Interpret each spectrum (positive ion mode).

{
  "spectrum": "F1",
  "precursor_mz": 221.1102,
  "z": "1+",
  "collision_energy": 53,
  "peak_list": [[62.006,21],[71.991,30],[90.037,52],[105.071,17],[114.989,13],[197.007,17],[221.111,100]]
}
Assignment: [M+H]+ of C12H16N2S: Xylazine, Cc1cccc(C)c1NC1=NCCCS1, or an isomer much like it. Class: Benzene and substituted derivatives. Retention time: 26.4 min.
Annotated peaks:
  62.006 CH4NS+
  71.991 C2H2NS+
  90.037 C3H8NS+
  105.071 C8H9+
  221.111 C12H17N2S+ (precursor)
Possible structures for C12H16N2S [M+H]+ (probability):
  Xylazine, Cc1cccc(C)c1NC1=NCCCS1: 46%
  something else: 54%

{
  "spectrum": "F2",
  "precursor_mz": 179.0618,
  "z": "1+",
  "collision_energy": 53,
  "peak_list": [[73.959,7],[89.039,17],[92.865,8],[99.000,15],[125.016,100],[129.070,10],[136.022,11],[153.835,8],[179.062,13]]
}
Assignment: Composition C11H12Cl+; not identified further. Class: Benzene and substituted derivatives. Retention time: 26.4 min.
Annotated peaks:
  89.039 C7H5+
  99.000 C5H4Cl+
  125.016 C7H6Cl+
  129.070 C10H9+
  179.062 C11H12Cl+ (precursor)
Possible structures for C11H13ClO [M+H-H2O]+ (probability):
  1-(2-chlorophenyl)cyclopentan-1-ol, OC1(c2ccccc2Cl)CCCC1: 3%
  (2-chlorophenyl)-cyclobutylmethanol, OC(c1ccccc1Cl)C1CCC1: 3%
  1-[(2-chlorophenyl)methyl]cyclobutan-1-ol, OC1(Cc2ccccc2Cl)CCC1: 3%
  (4-chlorophenyl)-cyclobutylmethanol, OC(c1ccc(Cl)cc1)C1CCC1: 3%
  something else: 88%

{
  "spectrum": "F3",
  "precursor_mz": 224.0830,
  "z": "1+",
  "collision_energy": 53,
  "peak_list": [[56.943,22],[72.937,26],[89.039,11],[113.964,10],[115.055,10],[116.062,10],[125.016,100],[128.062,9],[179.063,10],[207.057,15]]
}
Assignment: Composition C12H15ClNO+; not identified further. Class: Benzene and substituted derivatives. Retention time: 26.5 min.
Annotated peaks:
  89.039 C7H5+
  115.055 C9H7+
  125.016 C7H6Cl+
  179.063 C11H12Cl+
  207.057 C12H12ClO+

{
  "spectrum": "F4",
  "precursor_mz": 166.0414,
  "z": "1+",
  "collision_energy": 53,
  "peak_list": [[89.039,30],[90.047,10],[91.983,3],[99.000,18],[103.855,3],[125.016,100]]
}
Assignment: Composition C9H9ClN+; not identified further. Class: Benzene and substituted derivatives. Retention time: 26.5 min.
Annotated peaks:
  89.039 C7H5+
  99.000 C5H4Cl+
  125.016 C7H6Cl+

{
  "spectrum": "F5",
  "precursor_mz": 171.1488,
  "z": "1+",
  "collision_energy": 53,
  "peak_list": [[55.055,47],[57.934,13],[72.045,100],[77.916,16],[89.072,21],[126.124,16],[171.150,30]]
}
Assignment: Ion C9H19N2O+, likely [M+H]+ of C9H18N2O; structure open. Retention time: 26.5 min.
Annotated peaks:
  55.055 C4H7+
  72.045 C3H6NO+
  89.072 C3H9N2O+
  171.150 C9H19N2O+ (precursor)
Possible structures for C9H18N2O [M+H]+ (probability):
  3-Cyclohexyl-1,1-dimethylurea, CN(C)C(=O)NC1CCCCC1: 32%
  N,N,4,4,6-pentamethyl-5,6-dihydro-1,3-oxazin-2-amine, CC1CC(C)(C)N=C(N(C)C)O1: 5%
  something else: 63%

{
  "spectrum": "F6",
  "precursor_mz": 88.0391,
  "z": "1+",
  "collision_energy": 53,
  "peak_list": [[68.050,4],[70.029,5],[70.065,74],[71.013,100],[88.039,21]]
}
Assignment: Composition C3H6NO2+; not identified further. Retention time: 26.6 min.
Annotated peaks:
  70.029 C3H4NO+
  71.013 C3H3O2+
  88.039 C3H6NO2+ (precursor)

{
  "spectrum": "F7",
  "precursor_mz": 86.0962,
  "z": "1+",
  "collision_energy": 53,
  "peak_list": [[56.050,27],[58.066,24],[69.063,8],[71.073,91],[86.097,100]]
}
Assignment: Composition C5H12N+; not identified further. Class: Organonitrogen compounds. Retention time: 26.6 min.
Annotated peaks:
  56.050 C3H6N+
  58.066 C3H8N+
  86.097 C5H12N+ (precursor)

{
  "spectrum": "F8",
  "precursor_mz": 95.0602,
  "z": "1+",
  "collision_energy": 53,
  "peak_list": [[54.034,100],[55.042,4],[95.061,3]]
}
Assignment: Composition C5H7N2+; not identified further. Retention time: 26.6 min.
Annotated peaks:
  54.034 C3H4N+
  95.061 C5H7N2+ (precursor)

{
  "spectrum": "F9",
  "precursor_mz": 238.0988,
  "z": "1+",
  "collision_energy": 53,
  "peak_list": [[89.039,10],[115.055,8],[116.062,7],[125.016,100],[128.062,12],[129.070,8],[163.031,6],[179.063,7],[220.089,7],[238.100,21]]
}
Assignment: Level 2: Ketamine | C13H16ClNO | [M+H]+ | CNC1(c2ccccc2Cl)CCCCC1=O No standard was run, so an isomer is possible. Belongs to Benzenoids > Benzene and substituted derivatives. Retention time: 26.7 min.
Annotated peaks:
  89.039 C7H5+
  115.055 C9H7+
  125.016 C7H6Cl+ chlorobenzyl
  128.062 C10H8+•
  129.070 C10H9+
  163.031 C10H8Cl+
  238.100 C13H17ClNO+ (precursor)

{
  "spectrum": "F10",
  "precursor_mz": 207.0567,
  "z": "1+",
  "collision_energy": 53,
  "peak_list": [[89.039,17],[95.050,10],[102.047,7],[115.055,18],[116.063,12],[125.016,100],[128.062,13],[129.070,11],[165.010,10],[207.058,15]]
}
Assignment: Composition C12H12ClO+; not identified further. Retention time: 26.7 min.
Annotated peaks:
  89.039 C7H5+
  95.050 C6H7O+
  115.055 C9H7+
  116.063 C9H8+•
  125.016 C7H6Cl+
  128.062 C10H8+•
  129.070 C10H9+
  165.010 C9H6ClO+
  207.058 C12H12ClO+ (precursor)
Possible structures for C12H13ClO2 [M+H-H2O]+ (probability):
  2-(2-chlorophenyl)-2-hydroxycyclohexan-1-one, O=C1CCCCC1(O)c1ccccc1Cl: 15%
  something else: 85%

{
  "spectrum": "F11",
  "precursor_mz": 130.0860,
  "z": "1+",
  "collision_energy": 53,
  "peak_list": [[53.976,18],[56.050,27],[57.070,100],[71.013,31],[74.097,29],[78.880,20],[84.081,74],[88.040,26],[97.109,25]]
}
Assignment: Ion C6H12NO2+, likely [M+H]+ of C6H11NO2; structure open. Class: Carboxylic acids and derivatives. Retention time: 26.7 min.
Annotated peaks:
  56.050 C3H6N+
  57.070 C4H9+
  71.013 C3H3O2+
  74.097 C4H12N+
  84.081 C5H10N+
  88.040 C3H6NO2+
Possible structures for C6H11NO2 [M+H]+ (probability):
  Pipecolic acid, O=C(O)C1CCCCN1: 16%
  2-iminohexanoic acid, CCCCC(=N)C(=O)O: 4%
  something else: 80%

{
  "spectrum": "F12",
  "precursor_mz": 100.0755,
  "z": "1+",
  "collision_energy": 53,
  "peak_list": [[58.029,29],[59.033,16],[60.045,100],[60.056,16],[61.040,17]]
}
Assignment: Composition C5H10NO+; not identified further. Retention time: 26.8 min.
Annotated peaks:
  58.029 C2H4NO+
  60.045 C2H6NO+

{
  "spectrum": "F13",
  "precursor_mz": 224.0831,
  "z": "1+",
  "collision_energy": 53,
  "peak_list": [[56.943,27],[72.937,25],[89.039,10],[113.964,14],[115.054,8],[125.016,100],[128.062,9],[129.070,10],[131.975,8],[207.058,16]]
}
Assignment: Composition C12H15ClNO+; not identified further. Class: Benzene and substituted derivatives. Retention time: 26.9 min.
Annotated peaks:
  89.039 C7H5+
  115.054 C9H7+
  125.016 C7H6Cl+
  129.070 C10H9+
  207.058 C12H12ClO+

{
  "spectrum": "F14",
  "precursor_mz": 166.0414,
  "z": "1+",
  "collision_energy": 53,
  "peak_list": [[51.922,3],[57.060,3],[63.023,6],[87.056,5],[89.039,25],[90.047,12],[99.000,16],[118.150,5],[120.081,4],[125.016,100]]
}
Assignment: Composition C9H9ClN+; not identified further. Class: Benzene and substituted derivatives. Retention time: 26.9 min.
Annotated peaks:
  63.023 C5H3+
  89.039 C7H5+
  90.047 C7H6+•
  99.000 C5H4Cl+
  125.016 C7H6Cl+

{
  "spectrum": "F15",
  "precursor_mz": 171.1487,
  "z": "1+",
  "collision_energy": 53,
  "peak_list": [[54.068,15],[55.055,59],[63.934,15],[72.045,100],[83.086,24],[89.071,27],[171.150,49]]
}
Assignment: Ion C9H19N2O+, likely [M+H]+ of C9H18N2O; structure open. Retention time: 26.9 min.
Annotated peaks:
  55.055 C4H7+
  72.045 C3H6NO+
  83.086 C6H11+
  89.071 C3H9N2O+
  171.150 C9H19N2O+ (precursor)
Possible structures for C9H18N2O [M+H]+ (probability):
  3-Cyclohexyl-1,1-dimethylurea, CN(C)C(=O)NC1CCCCC1: 35%
  something else: 65%

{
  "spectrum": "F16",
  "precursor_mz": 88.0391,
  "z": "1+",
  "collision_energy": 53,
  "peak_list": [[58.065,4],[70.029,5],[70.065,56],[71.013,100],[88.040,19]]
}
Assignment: Composition C3H6NO2+; not identified further. Retention time: 27.0 min.
Annotated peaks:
  70.029 C3H4NO+
  71.013 C3H3O2+
  88.040 C3H6NO2+ (precursor)

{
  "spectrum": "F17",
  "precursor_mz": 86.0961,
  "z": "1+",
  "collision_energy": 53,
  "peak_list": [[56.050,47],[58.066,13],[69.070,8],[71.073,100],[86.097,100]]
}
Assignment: Composition C5H12N+; not identified further. Class: Organonitrogen compounds. Retention time: 27.0 min.
Annotated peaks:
  56.050 C3H6N+
  58.066 C3H8N+
  69.070 C5H9+
  86.097 C5H12N+ (precursor)

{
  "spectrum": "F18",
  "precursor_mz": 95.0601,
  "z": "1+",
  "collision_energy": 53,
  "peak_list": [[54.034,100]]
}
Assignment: Composition C5H7N2+; not identified further. Retention time: 27.0 min.
Annotated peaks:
  54.034 C3H4N+

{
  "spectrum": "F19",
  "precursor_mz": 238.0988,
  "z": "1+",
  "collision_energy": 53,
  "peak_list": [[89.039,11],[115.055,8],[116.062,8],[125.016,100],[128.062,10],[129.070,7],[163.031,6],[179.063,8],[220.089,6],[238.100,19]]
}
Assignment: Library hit: Ketamine; C13H16ClNO; [M+H]+; CNC1(c2ccccc2Cl)CCCCC1=O. Class: Benzenoids > Benzene and substituted derivatives. Retention time: 27.1 min.
Annotated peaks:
  89.039 C7H5+
  115.055 C9H7+
  125.016 C7H6Cl+ chlorobenzyl
  128.062 C10H8+•
  129.070 C10H9+
  163.031 C10H8Cl+
  238.100 C13H17ClNO+ (precursor)

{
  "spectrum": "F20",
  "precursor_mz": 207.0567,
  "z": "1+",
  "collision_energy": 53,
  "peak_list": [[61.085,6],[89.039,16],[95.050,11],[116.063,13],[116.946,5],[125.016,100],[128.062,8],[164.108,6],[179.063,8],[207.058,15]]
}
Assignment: Composition C12H12ClO+; not identified further. Retention time: 27.1 min.
Annotated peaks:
  89.039 C7H5+
  95.050 C6H7O+
  116.063 C9H8+•
  125.016 C7H6Cl+
  179.063 C11H12Cl+
  207.058 C12H12ClO+ (precursor)

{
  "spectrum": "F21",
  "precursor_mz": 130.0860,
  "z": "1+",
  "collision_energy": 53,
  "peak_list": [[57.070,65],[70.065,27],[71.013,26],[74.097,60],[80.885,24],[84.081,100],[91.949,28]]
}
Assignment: Ion C6H12NO2+, likely [M+H]+ of C6H11NO2; structure open. Retention time: 27.1 min.
Annotated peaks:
  57.070 C4H9+
  70.065 C4H8N+
  71.013 C3H3O2+
  74.097 C4H12N+
  84.081 C5H10N+
Possible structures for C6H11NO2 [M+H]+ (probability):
  2-iminohexanoic acid, CCCCC(=N)C(=O)O: 4%
  2-imino-3-methylpentanoic acid, CCC(C)C(=N)C(=O)O: 4%
  Pipecolic acid, O=C(O)C1CCCCN1: 3%
  something else: 89%

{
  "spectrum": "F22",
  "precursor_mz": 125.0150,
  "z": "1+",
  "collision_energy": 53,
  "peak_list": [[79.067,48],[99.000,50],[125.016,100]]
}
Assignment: Composition C7H6Cl+; not identified further. May be an in-source fragment. Retention time: 27.2 min.
Annotated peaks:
  99.000 C5H4Cl+
  125.016 C7H6Cl+ (precursor)

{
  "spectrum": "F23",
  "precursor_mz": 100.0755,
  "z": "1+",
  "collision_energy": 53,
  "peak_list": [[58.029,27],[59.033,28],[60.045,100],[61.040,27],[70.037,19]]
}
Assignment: Composition C5H10NO+; not identified further. Retention time: 27.2 min.
Annotated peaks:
  58.029 C2H4NO+
  60.045 C2H6NO+

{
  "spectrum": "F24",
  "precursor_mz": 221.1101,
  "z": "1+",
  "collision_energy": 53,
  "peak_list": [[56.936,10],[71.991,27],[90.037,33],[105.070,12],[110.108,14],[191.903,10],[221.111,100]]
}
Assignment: [M+H]+ of C12H16N2S: Xylazine, Cc1cccc(C)c1NC1=NCCCS1, or an isomer much like it. Class: Benzene and substituted derivatives. Retention time: 27.2 min.
Annotated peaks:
  71.991 C2H2NS+
  90.037 C3H8NS+
  105.070 C8H9+
  221.111 C12H17N2S+ (precursor)
Possible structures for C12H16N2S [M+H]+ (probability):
  Xylazine, Cc1cccc(C)c1NC1=NCCCS1: 45%
  something else: 55%

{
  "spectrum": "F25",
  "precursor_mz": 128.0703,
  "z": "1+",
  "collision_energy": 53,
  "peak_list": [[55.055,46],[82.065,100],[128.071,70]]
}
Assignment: Composition C6H10NO2+; not identified further. Retention time: 27.2 min.
Annotated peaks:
  55.055 C4H7+
  82.065 C5H8N+
  128.071 C6H10NO2+ (precursor)
Possible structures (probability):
  O=C(O)C1=NCCCC1 as [M+H]+: 16%
  Isoguvacine, O=C(O)C1=CCNCC1 as [M+H]+: 7%
  O=C(O)C1CCC(O)CN1 as [M+H-H2O]+: 4%
  4-Methylene-proline, C=C1CNC(C(=O)O)C1 as [M+H]+: 4%
  something else: 69%

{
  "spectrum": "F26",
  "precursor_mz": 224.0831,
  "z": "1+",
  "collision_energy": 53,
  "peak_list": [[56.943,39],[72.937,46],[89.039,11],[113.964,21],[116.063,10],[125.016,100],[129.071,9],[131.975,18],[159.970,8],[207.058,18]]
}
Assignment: Composition C12H15ClNO+; not identified further. Class: Benzene and substituted derivatives. Retention time: 27.3 min.
Annotated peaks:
  89.039 C7H5+
  125.016 C7H6Cl+
  129.071 C10H9+
  207.058 C12H12ClO+

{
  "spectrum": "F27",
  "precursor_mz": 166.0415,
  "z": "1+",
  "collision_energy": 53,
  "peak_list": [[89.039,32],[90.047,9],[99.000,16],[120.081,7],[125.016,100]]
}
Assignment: Composition C9H9ClN+; not identified further. Class: Benzene and substituted derivatives. Retention time: 27.3 min.
Annotated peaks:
  89.039 C7H5+
  99.000 C5H4Cl+
  125.016 C7H6Cl+

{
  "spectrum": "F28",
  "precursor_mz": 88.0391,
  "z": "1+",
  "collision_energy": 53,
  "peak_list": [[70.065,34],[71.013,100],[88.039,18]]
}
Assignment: Composition C3H6NO2+; not identified further. Retention time: 27.4 min.
Annotated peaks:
  71.013 C3H3O2+
  88.039 C3H6NO2+ (precursor)

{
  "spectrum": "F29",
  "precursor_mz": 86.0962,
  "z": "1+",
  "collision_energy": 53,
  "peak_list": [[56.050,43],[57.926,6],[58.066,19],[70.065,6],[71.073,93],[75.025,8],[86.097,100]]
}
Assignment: Composition C5H12N+; not identified further. Class: Organonitrogen compounds. Retention time: 27.4 min.
Annotated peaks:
  56.050 C3H6N+
  58.066 C3H8N+
  70.065 C4H8N+
  86.097 C5H12N+ (precursor)

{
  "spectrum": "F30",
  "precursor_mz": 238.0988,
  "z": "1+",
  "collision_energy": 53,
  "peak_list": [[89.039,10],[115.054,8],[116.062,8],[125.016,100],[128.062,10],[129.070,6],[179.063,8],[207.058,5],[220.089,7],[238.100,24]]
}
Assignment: Level 2: Ketamine | C13H16ClNO | [M+H]+ | CNC1(c2ccccc2Cl)CCCCC1=O. (Benzenoids > Benzene and substituted derivatives). Retention time: 27.5 min.
Annotated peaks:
  89.039 C7H5+
  115.054 C9H7+
  125.016 C7H6Cl+ chlorobenzyl
  128.062 C10H8+•
  129.070 C10H9+
  238.100 C13H17ClNO+ (precursor)

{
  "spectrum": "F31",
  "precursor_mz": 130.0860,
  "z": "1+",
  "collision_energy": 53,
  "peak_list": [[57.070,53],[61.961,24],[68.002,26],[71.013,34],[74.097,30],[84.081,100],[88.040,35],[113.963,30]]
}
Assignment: Ion C6H12NO2+, likely [M+H]+ of C6H11NO2; structure open. Class: Carboxylic acids and derivatives. Retention time: 27.5 min.
Annotated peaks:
  57.070 C4H9+
  71.013 C3H3O2+
  74.097 C4H12N+
  84.081 C5H10N+
  88.040 C3H6NO2+
Possible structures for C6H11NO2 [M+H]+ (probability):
  Pipecolic acid, O=C(O)C1CCCCN1: 16%
  2-iminohexanoic acid, CCCCC(=N)C(=O)O: 4%
  something else: 80%

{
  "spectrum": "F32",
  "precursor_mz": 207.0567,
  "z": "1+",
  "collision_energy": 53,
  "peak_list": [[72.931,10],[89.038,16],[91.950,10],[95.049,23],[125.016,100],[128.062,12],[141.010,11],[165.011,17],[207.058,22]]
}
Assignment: Ion formula probably C12H12ClO+. Class: Benzene and substituted derivatives. Retention time: 27.5 min.
Annotated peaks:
  89.038 C7H5+
  95.049 C6H7O+
  125.016 C7H6Cl+
  128.062 C10H8+•
  141.010 C7H6ClO+
  165.011 C9H6ClO+
  207.058 C12H12ClO+ (precursor)

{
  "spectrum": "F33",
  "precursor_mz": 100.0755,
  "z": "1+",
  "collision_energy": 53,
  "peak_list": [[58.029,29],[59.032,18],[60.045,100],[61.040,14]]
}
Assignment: Composition C5H10NO+; not identified further. Retention time: 27.5 min.
Annotated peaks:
  58.029 C2H4NO+
  60.045 C2H6NO+

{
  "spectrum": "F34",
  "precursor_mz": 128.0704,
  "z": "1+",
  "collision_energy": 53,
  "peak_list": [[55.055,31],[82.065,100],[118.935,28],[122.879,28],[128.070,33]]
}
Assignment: Composition C6H10NO2+; not identified further. Retention time: 27.6 min.
Annotated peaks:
  55.055 C4H7+
  82.065 C5H8N+
  128.070 C6H10NO2+ (precursor)
Possible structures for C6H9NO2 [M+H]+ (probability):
  2,3,4,5-tetrahydropyridine-2-carboxylic acid, O=C(O)C1CCCC=N1: 25%
  4-Methylene-proline, C=C1CNC(C(=O)O)C1: 11%
  [(2R)-4-methylidenepyrrolidin-2-yl] formate, C=C1CNC(OC=O)C1: 8%
  4-methyl-2-pyrroline-5-carboxylic acid, CC1C=CNC1C(=O)O: 7%
  something else: 49%

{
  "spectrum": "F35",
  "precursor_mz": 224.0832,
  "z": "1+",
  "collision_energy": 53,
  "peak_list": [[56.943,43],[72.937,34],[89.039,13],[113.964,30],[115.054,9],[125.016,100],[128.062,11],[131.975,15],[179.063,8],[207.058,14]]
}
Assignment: Composition C12H15ClNO+; not identified further. Class: Benzene and substituted derivatives. Retention time: 27.6 min.
Annotated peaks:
  89.039 C7H5+
  115.054 C9H7+
  125.016 C7H6Cl+
  128.062 C10H8+•
  179.063 C11H12Cl+
  207.058 C12H12ClO+

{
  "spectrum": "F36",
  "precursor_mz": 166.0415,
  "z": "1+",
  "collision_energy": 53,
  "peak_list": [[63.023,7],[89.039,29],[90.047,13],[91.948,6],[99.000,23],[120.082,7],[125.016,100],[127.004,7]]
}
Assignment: Composition C9H9ClN+; not identified further. Class: Benzene and substituted derivatives. Retention time: 27.7 min.
Annotated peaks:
  63.023 C5H3+
  89.039 C7H5+
  90.047 C7H6+•
  99.000 C5H4Cl+
  125.016 C7H6Cl+

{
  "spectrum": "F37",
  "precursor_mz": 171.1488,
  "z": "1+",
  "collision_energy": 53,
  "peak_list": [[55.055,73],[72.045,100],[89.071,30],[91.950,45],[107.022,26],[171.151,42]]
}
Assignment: Ion C9H19N2O+, likely [M+H]+ of C9H18N2O; structure open. Retention time: 27.7 min.
Annotated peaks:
  55.055 C4H7+
  72.045 C3H6NO+
  89.071 C3H9N2O+
  171.151 C9H19N2O+ (precursor)
Possible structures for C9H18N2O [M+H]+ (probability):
  3-Cyclohexyl-1,1-dimethylurea, CN(C)C(=O)NC1CCCCC1: 14%
  N,N,4,4,6-pentamethyl-5,6-dihydro-1,3-oxazin-2-amine, CC1CC(C)(C)N=C(N(C)C)O1: 11%
  something else: 75%

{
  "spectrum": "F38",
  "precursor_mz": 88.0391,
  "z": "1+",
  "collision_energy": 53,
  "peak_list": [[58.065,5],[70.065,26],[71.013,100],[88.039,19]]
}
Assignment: Composition C3H6NO2+; not identified further. Retention time: 27.8 min.
Annotated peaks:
  71.013 C3H3O2+
  88.039 C3H6NO2+ (precursor)

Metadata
Source: Rattus norvegicus
Mass spectrometer: Thermo Q Exactive Orbitrap
Preparation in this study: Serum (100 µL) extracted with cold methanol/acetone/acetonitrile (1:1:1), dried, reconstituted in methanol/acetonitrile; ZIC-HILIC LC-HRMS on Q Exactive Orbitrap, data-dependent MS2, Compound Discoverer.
Dose: 15 mg/kg/day
Time: 3 weeks treatment
Treatment: fluoxetine
Material: serum
Health: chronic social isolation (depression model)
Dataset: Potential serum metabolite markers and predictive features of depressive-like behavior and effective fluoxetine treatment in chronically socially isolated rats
